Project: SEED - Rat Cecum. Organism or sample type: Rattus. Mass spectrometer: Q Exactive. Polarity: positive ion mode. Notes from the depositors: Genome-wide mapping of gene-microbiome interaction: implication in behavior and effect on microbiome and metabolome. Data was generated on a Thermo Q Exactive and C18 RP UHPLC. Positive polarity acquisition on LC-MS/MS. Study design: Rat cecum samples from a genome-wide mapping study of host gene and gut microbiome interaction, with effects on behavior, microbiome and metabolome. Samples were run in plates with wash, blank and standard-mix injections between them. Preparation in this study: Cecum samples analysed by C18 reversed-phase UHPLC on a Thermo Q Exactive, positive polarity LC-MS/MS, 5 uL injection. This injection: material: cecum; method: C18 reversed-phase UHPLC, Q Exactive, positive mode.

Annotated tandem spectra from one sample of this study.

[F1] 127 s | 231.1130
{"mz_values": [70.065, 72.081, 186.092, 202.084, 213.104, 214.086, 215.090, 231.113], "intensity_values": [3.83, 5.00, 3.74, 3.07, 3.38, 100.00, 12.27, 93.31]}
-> Likely formula C13H14N2O2 ([M+H]+, ion C13H15N2O2+). Estimated probability 0.97.
Annotated peaks: m/z 72.081 C4H10N+; m/z 214.086 C13H12NO2+ (NH3 lost); m/z 231.113 precursor

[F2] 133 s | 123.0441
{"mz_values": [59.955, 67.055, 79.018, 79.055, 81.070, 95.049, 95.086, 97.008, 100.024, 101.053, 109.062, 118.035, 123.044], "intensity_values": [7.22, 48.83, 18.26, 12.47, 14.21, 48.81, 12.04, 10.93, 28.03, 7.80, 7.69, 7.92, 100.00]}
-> Composition C7H7O2+; not identified further. Estimated probability 1.00.
Annotated peaks: m/z 67.055 C5H7+ (C2O2 lost); m/z 79.018 C5H3O+ (C2H4O lost); m/z 79.055 C6H7+ (CO2 lost); m/z 95.049 C6H7O+ (CO lost); m/z 123.044 precursor

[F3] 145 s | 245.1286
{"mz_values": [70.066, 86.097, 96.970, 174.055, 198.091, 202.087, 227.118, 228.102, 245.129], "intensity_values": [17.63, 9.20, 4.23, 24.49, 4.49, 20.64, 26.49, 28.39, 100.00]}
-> Likely formula C14H16N2O2 ([M+H]+, ion C14H17N2O2+). Estimated probability 0.84.
Annotated peaks: m/z 70.066 C4H8N+; m/z 86.097 C5H12N+; m/z 174.055 C10H8NO2+ (C4H9N lost); m/z 198.091 C13H12NO+ (CH5NO lost); m/z 202.087 C12H12NO2+ (C2H5N lost); m/z 227.118 C14H15N2O+ (H2O lost); m/z 228.102 C14H14NO2+ (NH3 lost); m/z 245.129 precursor

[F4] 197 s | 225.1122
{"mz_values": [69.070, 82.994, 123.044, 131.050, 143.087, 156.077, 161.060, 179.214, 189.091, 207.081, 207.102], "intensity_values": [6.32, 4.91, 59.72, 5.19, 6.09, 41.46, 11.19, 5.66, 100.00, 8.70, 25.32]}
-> Likely formula C12H16O4 ([M+H]+, ion C12H17O4+). Estimated probability 0.99.
Annotated peaks: m/z 69.070 C5H9+; m/z 123.044 C7H7O2+; m/z 131.050 C9H7O+ (C3H10O3 lost); m/z 161.060 C10H9O2+ (C2H8O2 lost); m/z 189.091 C12H13O2+ (2 H2O lost); m/z 207.102 C12H15O3+ (H2O lost)
Candidates for C12H16O4 [M+H]+, with the chance of each: Olivetolcarboxylic acid, CCCCCc1cc(O)cc(O)c1C(=O)O, p=0.11; not listed, p=0.89

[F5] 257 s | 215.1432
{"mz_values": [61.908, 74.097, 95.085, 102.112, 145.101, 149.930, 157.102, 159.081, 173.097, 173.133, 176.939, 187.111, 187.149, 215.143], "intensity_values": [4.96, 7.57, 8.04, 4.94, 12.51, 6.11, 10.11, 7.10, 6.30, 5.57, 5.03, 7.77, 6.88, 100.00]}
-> Composition C15H19O+; not identified further. Estimated probability 0.99.
Annotated peaks: m/z 95.085 C7H11+; m/z 145.101 C11H13+ (C4H6O lost); m/z 157.102 C12H13+ (C3H6O lost); m/z 159.081 C11H11O+ (C4H8 lost); m/z 173.097 C12H13O+ (C3H6 lost); m/z 173.133 C13H17+ (C2H2O lost); m/z 187.111 C13H15O+ (C2H4 lost); m/z 187.149 C14H19+ (CO lost); m/z 215.143 precursor
Candidates for C15H22O3 [M+H-2H2O]+, with the chance of each: Procurcumadiol, CC1=CC(=O)C(=C(C)C)CC2(O)C1CCC2(C)O, p=0.30; not listed, p=0.70
